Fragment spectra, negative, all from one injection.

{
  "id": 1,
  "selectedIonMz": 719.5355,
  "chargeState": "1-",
  "peak_list": [[78.9581, 1000], [168.0427, 921, "C8H8O4-•"], [659.5141, 753, "C36H72N2O6P- (loss of C2H4O2)"], [60.9291, 114], [60.9325, 92], [277.2187, 71, "C18H29O2-"], [463.2865, 63, "C23H44O7P-"], [331.6901, 58], [203.9874, 57], [701.4690, 55], [355.7659, 54], [116.1165, 53], [68.0466, 45]]
}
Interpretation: sphingomyelin; SM 32:1;O2; C37H75N2O6P; [M+HCOO]-. Sum composition; the individual chains are not resolved. Elutes at 8.8 min.

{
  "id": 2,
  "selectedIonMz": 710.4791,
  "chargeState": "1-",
  "peak_list": [[255.2334, 1000, "C16H31O2-"], [275.2025, 911, "C18H27O2-"], [277.2173, 346, "C18H29O2-"], [253.2184, 245, "C16H29O2-"], [78.9578, 131], [140.0112, 127, "C6H4O4-•"], [60.9332, 90], [231.2125, 80, "C17H27-"], [196.0382, 71, "C5H11NO5P-"], [60.9299, 50], [668.2292, 38], [254.7483, 37], [272.3412, 37], [249.1531, 36], [89.1034, 36], [122.8326, 32]]
}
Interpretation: phosphatidylethanolamine; PE 16:0_18:4; C39H70NO8P; [M-H]-. Elutes at 9.1 min.

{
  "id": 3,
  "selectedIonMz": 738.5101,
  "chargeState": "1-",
  "peak_list": [[275.2023, 1000, "C18H27O2-"], [255.2331, 898, "C16H31O2-"], [168.0424, 98], [78.9579, 81], [224.0689, 79], [277.2182, 71, "C18H29O2-"], [480.3071, 65], [231.2123, 50, "C17H27-"], [279.2308, 43], [60.9325, 41], [280.2365, 41], [60.9355, 39], [701.9037, 36], [355.7593, 29], [629.8478, 28], [278.2222, 28], [177.1653, 26], [170.1769, 26], [381.1022, 25], [143.8427, 24], [122.9655, 24], [525.5623, 23]]
}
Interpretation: Likely formula C41H74NO8P ([M-H]-, ion C41H73NO8P-). Class: Glycerophospholipids. Elutes at 8.9 min.
Candidates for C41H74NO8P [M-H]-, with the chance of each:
- CCC=CCC=CCC=CCC=CCCCCC(=O)OC(COC(=O)CCCCCCCCCCCCCCC)COP(=O)(O)OCCN(C)C, p=0.20
- CCC=CCC=CCC=CCC=CCCCCC(=O)OCC(COP(=O)(O)OCCN(C)C)OC(=O)CCCCCCCCCCCCCCC, p=0.19
- something else, p=0.61

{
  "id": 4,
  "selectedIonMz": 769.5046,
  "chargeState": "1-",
  "peak_list": [[277.2177, 1000, "C18H29O2-"], [281.2491, 844, "C18H33O2-"], [152.9956, 166, "C3H6O5P-"], [769.5098, 157, "precursor"], [279.2331, 157, "C18H31O2-"], [78.9583, 88], [60.9350, 53], [171.0056, 46], [327.2343, 38], [111.1424, 36], [701.9761, 33]]
}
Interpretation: Fragments are those of a phosphatidylglycerol (or its isomer BMP). Mass fits PG 18:1_18:3, C42H75O10P, as [M-H]-. Elutes at 8.9 min.

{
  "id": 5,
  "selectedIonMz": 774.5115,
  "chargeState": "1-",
  "peak_list": [[267.2333, 1000, "C17H31O2-"], [253.2178, 465, "C16H29O2-"], [327.2334, 388, "C22H31O2-"], [283.2437, 233, "C21H31-"], [251.2032, 226, "C16H27O2-"], [255.2348, 186, "C16H31O2-"], [78.9584, 153, "O3P-"], [140.0114, 149, "C2H7NO4P-"], [60.9327, 124], [196.0394, 83, "C5H11NO5P-"], [701.2483, 66], [168.0445, 49, "C4H11NO4P-"], [391.4393, 48], [67.9089, 45]]
}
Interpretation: Fragments are those of a phosphatidylethanolamine. Mass fits PE 17:1_22:6, C44H74NO8P, as [M-H]-. Double-bond positions are not determined. Elutes at 9.4 min.

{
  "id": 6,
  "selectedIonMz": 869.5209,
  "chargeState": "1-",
  "peak_list": [[269.2494, 1000, "C17H33O2-"], [241.0120, 662, "C6H10O8P-"], [78.9580, 474], [152.9957, 363, "C3H6O5P-"], [301.2177, 356, "C20H29O2-"], [869.5135, 258, "precursor"], [405.2430, 142, "C20H38O6P-"], [96.9688, 134], [60.9345, 118], [701.9706, 116], [259.0222, 111], [257.2290, 95, "C19H29-"], [567.2911, 91], [223.0007, 85], [660.8647, 76], [360.8297, 74]]
}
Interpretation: PI 17:0_20:5, C46H79O13P, [M-H]-; phosphatidylinositol by its class-specific fragments. Elutes at 9.1 min.

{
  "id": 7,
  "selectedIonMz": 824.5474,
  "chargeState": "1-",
  "peak_list": [[255.2330, 1000, "C16H31O2-"], [301.2183, 844, "C20H29O2-"], [257.2286, 209, "C19H29-"], [60.9351, 139], [764.5268, 126, "C43H75NO8P- (loss of C2H4O2)"], [480.3077, 108], [701.8876, 107], [60.9306, 104], [224.0691, 88], [701.7590, 85], [581.7681, 79], [430.7950, 79], [308.8109, 74], [78.9579, 74], [583.2600, 73], [617.0759, 73], [95.9086, 70], [263.2973, 68], [87.0757, 67]]
}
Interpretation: Fragments are those of a phosphatidylcholine. Mass fits PC 16:0_20:5, C44H78NO8P, as [M+HCOO]-. Elutes at 9.2 min.

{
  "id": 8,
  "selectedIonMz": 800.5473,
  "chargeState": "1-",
  "peak_list": [[255.2330, 1000, "C16H31O2-"], [277.2180, 544, "C18H29O2-"], [279.2336, 81, "C18H31O2-"], [60.9350, 80], [740.5243, 67, "C41H75NO8P- (loss of C2H4O2)"], [253.2188, 62, "C16H29O2-"], [78.9580, 50], [251.2041, 49], [168.0415, 44], [502.2977, 41, "C25H45NO7P-"], [631.3178, 37], [737.1846, 36], [743.9863, 33], [150.1683, 32]]
}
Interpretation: Level 3: PC 16:0_18:3 | C42H78NO8P | [M+HCOO]-. Elutes at 9.3 min.

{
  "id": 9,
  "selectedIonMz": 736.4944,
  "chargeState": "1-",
  "peak_list": [[275.2024, 1000, "C18H27O2-"], [281.2490, 776, "C18H33O2-"], [78.9583, 112], [140.0117, 93, "C2H7NO4P-"], [196.0380, 93, "C5H11NO5P-"], [231.2119, 88, "C17H27-"], [60.9368, 74], [275.2333, 61], [701.9171, 58], [60.9335, 55], [257.0363, 47], [202.7831, 41], [150.1243, 37], [701.7876, 36], [505.8228, 35], [419.2748, 33], [496.6073, 32], [244.9768, 32]]
}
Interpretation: Lipid: PE 18:1_18:4 (C41H72NO8P, [M-H]-). Chain lengths come from the fragments; sn-positions and double-bond positions are open. Elutes at 9.2 min.

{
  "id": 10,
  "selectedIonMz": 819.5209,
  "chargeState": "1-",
  "peak_list": [[281.2494, 1000, "C18H33O2-"], [327.2339, 462, "C22H31O2-"], [152.9955, 313, "C3H6O5P-"], [283.2430, 245], [78.9582, 145], [819.5223, 98, "precursor"], [301.7053, 97], [60.9338, 92], [701.8950, 88], [60.9371, 84], [171.0061, 59, "C3H8O6P-"], [143.1373, 55], [283.1640, 55], [722.3190, 55], [502.8348, 50], [153.0100, 45]]
}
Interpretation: Fragments are those of a phosphatidylglycerol (or its isomer BMP). Mass fits PG 18:1_22:6, C46H77O10P, as [M-H]-. Elutes at 9.1 min.

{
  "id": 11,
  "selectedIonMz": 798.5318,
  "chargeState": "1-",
  "peak_list": [[275.2024, 1000, "C18H27O2-"], [255.2333, 800, "C16H31O2-"], [60.9340, 181], [738.5117, 106, "C41H73NO8P- (loss of C2H4O2)"], [78.9583, 82], [602.8470, 73], [164.1821, 67], [395.0388, 63], [134.0945, 63], [241.7551, 60]]
}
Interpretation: [M+HCOO]- of PC 16:0_18:4, C42H76NO8P (rule-based lipid annotation). Double-bond positions are not determined. Elutes at 9.0 min.

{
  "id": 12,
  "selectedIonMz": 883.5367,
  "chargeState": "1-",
  "peak_list": [[281.2488, 1000, "C18H33O2-"], [241.0120, 664, "C6H10O8P-"], [303.2333, 446, "C20H31O2-"], [78.9581, 387], [883.5339, 328, "precursor"], [152.9950, 285], [223.0019, 154, "C6H8O7P-"], [709.5535, 134], [417.2412, 120, "C21H38O6P-"], [96.9684, 115], [579.2957, 107, "C27H48O11P-"], [709.3693, 70], [259.2456, 68], [106.8647, 58]]
}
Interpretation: PI 18:1_20:4, C47H81O13P, [M-H]-; phosphatidylinositol by its class-specific fragments. Double-bond positions are not determined. Elutes at 9.2 min.

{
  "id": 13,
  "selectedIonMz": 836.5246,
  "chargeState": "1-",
  "peak_list": [[329.2480, 1000], [327.2332, 785], [283.2428, 499], [60.9366, 404], [285.2599, 376, "C21H33-"], [140.0111, 366], [78.9580, 350], [701.7858, 307], [59.0128, 228], [196.0386, 187, "C5H11NO5P-"], [217.1966, 175, "C16H25-"], [59.0489, 158]]
}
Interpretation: Level 3: PE 22:5_22:6 | C49H76NO8P | [M-H]-. Elutes at 9.2 min.

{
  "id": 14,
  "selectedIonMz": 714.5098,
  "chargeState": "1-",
  "peak_list": [[253.2175, 1000, "C16H29O2-"], [227.2016, 561, "C14H27O2-"], [279.2330, 306, "C18H31O2-"], [168.0427, 55], [78.9582, 53], [301.7032, 49], [60.9353, 41], [224.0696, 40, "C7H15NO5P-"], [225.1867, 30], [155.0140, 28], [281.2495, 27], [105.0167, 22]]
}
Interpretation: Likely formula C39H74NO8P ([M-H]-, ion C39H73NO8P-). Class: Glycerophospholipids. Elutes at 9.1 min.
Candidates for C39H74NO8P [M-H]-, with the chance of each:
- CCCCCCC=CCCCCCCCC(=O)OCC(COP(=O)(O)OCCN(C)C)OC(=O)CCCCCCCC=CCCCCCC, p=0.22
- something else, p=0.78

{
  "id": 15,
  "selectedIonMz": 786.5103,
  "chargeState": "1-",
  "peak_list": [[279.2338, 1000, "C18H31O2-"], [327.2339, 337, "C22H31O2-"], [283.2441, 277, "C21H31-"], [140.0108, 144], [60.9358, 135], [78.9580, 123], [329.2496, 105, "C22H33O2-"], [196.0372, 81], [277.2177, 77, "C18H29O2-"], [476.2768, 69], [701.4141, 68], [229.1958, 54], [203.0856, 40, "C9H16O3P-"], [121.0857, 40], [191.9809, 40]]
}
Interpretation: Likely formula C45H74NO8P ([M-H]-, ion C45H73NO8P-). Class: Glycerophospholipids. Elutes at 9.1 min.

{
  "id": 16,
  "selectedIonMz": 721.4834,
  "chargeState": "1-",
  "peak_list": [[255.2332, 1000, "C16H31O2-"], [301.2174, 691, "C20H29O2-"], [78.9580, 302], [257.2280, 248, "C19H29-"], [168.0425, 193, "C8H8O4-•"], [125.0003, 135], [181.0273, 98, "C5H10O5P-"], [60.9341, 70], [60.9310, 68], [203.1816, 64, "C15H23-"], [437.2647, 59], [152.9958, 53, "C3H6O5P-"], [652.7887, 45], [68.0322, 42], [66.9121, 36]]
}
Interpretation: Likely formula C41H71O8P ([M-H]-, ion C41H70O8P-). Class: Glycerophospholipids. Elutes at 9.2 min.
Candidates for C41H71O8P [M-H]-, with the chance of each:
- CCC=CCC=CCC=CCC=CCC=CCCCC(=O)OC(COC(=O)CCCCCCCCCCCCCCC)COP(=O)(O)OCC, p=0.18
- CCC=CCC=CCC=CCC=CCCCCC(=O)OC(COC(=O)CCCCCCCC=CCCCCCCCC)COP(=O)(O)OCC, p=0.08
- CCC=CCC=CCC=CCC=CCC=CCCCC(=O)OCC(COP(=O)(O)OCC)OC(=O)CCCCCCCCCCCCCCC (in silico), p=0.03
- something else, p=0.71

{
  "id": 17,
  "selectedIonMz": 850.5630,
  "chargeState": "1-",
  "peak_list": [[281.2487, 1000, "C18H33O2-"], [301.2187, 757, "C20H29O2-"], [257.2285, 191, "C19H29-"], [303.2333, 177, "C20H31O2-"], [701.8559, 167], [60.9341, 152], [279.2338, 140, "C18H31O2-"], [78.9582, 122], [506.3282, 112, "C25H49NO7P-"], [60.9372, 103], [759.7992, 97], [59.0127, 94], [281.7481, 84], [202.1594, 84], [656.7869, 82], [379.7004, 82], [168.0436, 77, "C4H11NO4P-"]]
}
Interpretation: Likely formula C46H80NO8P ([M+HCOO]-, ion C47H81NO10P-). Class: Glycerophospholipids. Elutes at 9.2 min.

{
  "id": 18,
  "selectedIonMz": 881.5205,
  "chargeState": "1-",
  "peak_list": [[255.2335, 1000, "C16H31O2-"], [78.9580, 707], [241.0119, 705, "C6H10O8P-"], [152.9952, 561], [327.2351, 337, "C22H31O2-"], [881.5285, 240, "precursor"], [96.9691, 236, "H2O4P-"], [702.7361, 175], [391.2311, 155, "C26H31O3-"], [223.0022, 138, "C6H8O7P-"], [345.3158, 103]]
}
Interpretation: Level 3: PI 16:0_22:6 | C47H79O13P | [M-H]-. Double-bond positions are not determined. Elutes at 9.0 min.

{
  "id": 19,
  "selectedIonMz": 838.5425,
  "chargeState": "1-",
  "peak_list": [[303.2340, 1000, "C20H31O2-"], [331.2649, 404, "C22H35O2-"], [301.2176, 298, "C20H29O2-"], [327.2325, 264, "C15H36O5P-"], [140.0106, 230], [78.9581, 221], [60.9380, 221], [355.2630, 212, "C17H40O5P-"], [269.2493, 181, "C17H33O2-"], [267.2344, 155, "C17H31O2-"], [702.1696, 138], [196.0374, 138], [283.2451, 127, "C21H31-"], [811.5546, 125], [60.9349, 115], [503.8662, 110], [702.2898, 105], [816.1034, 94], [84.9570, 90]]
}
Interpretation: [M-H]- of PE 22:4_22:6, C49H78NO8P (rule-based lipid annotation). Elutes at 9.5 min.

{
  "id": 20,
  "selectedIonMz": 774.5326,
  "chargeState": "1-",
  "peak_list": [[253.2172, 1000], [255.2328, 882], [279.2338, 644, "C18H31O2-"], [251.2024, 539, "C16H27O2-"], [227.2015, 470], [225.1859, 158], [281.2502, 140, "C18H33O2-"], [60.9342, 136], [60.9376, 127], [78.9583, 123], [702.4291, 118], [714.5067, 102], [168.0419, 97], [337.3257, 77], [461.9904, 73], [145.0578, 71], [123.1361, 66], [94.0930, 61]]
}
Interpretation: PC 32:2, C40H76NO8P, [M+HCOO]-; phosphatidylcholine by its class-specific fragments. Sum composition; the individual chains are not resolved. Elutes at 9.2 min.

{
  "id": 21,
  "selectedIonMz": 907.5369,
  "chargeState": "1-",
  "peak_list": [[281.2492, 1000, "C18H33O2-"], [241.0120, 764, "C6H10O8P-"], [78.9581, 421], [152.9956, 361, "C3H6O5P-"], [907.5351, 277, "precursor"], [327.2344, 275, "C22H31O2-"], [417.2420, 209, "C21H38O6P-"], [96.9685, 155], [223.0026, 129, "C6H8O7P-"], [702.5309, 123], [702.6591, 112], [172.0770, 89], [693.6509, 84], [364.9027, 77], [167.1674, 72], [63.9746, 66]]
}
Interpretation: Head-group and chain ions give phosphatidylinositol: PI 18:1_22:6, C49H81O13P, [M-H]-. Elutes at 8.9 min.

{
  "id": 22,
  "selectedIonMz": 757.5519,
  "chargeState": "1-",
  "peak_list": [[78.9581, 1000], [168.0425, 767], [697.5297, 520, "C39H74N2O6P- (loss of C2H4O2)"], [277.2161, 211], [60.9366, 125], [702.1771, 108], [269.2494, 90, "C17H33O2-"], [152.9952, 62], [442.7173, 60], [398.1652, 52], [150.9362, 50], [367.8785, 49], [126.8429, 47], [60.9311, 44], [197.0074, 44], [202.2302, 43], [119.1282, 42], [110.0995, 40], [142.1832, 40]]
}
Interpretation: Precursor ion composition C41H78N2O8P-; no structure assigned. Elutes at 9.3 min.

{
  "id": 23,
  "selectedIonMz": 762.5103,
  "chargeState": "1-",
  "peak_list": [[277.2180, 1000, "C18H29O2-"], [279.2336, 561, "C18H31O2-"], [305.2490, 523, "C20H33O2-"], [303.2332, 234, "C20H31O2-"], [140.0112, 93], [78.9580, 82], [196.0391, 80, "C5H11NO5P-"], [60.9352, 74], [301.7045, 70], [701.3628, 41], [643.2141, 32], [265.9401, 30], [181.0875, 29], [112.9852, 28], [95.9621, 27]]
}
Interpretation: [M-H]- of PE 38:6, C43H74NO8P (rule-based lipid annotation). Elutes at 9.1 min.

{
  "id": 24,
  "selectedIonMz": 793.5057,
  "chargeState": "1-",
  "peak_list": [[255.2334, 1000, "C16H31O2-"], [327.2332, 563], [152.9953, 362], [283.2442, 299, "C21H31-"], [78.9579, 217], [793.5026, 135, "precursor"], [701.6680, 114], [301.7043, 98], [60.9295, 84], [59.0127, 78], [171.0059, 71], [60.9330, 61], [483.2729, 60, "C22H44O9P-"], [465.2579, 41]]
}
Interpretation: Level 3: PG 16:0_22:6 | C44H75O10P | [M-H]-. Elutes at 9.0 min.

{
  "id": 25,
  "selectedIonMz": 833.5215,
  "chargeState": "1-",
  "peak_list": [[255.2332, 1000, "C16H31O2-"], [279.2335, 860, "C18H31O2-"], [241.0126, 781, "C6H10O8P-"], [78.9581, 735], [281.2490, 682, "C18H33O2-"], [833.5204, 573, "precursor"], [152.9956, 464, "C3H6O5P-"], [301.7039, 436], [253.2184, 433, "C16H29O2-"], [60.9338, 310], [96.9693, 263, "H2O4P-"], [223.0019, 235, "C6H8O7P-"], [701.6541, 230], [580.1814, 183], [612.9452, 174], [665.5989, 168], [190.0638, 154, "C11H10O3-•"]]
}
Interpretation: Lipid: PI 34:2 (C43H79O13P, [M-H]-). Elutes at 9.3 min.

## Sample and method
Organism: Danio rerio
MS platform: Thermo Q Exactive HF-X Orbitrap
Method: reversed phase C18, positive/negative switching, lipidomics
Time: 4 weeks
Material: muscle
Genotype: wild type
This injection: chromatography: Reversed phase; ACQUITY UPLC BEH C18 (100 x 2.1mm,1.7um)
Title: Lipidomics of Tango2 Deficient and Wildtype Zebrafish Muscle Tissue
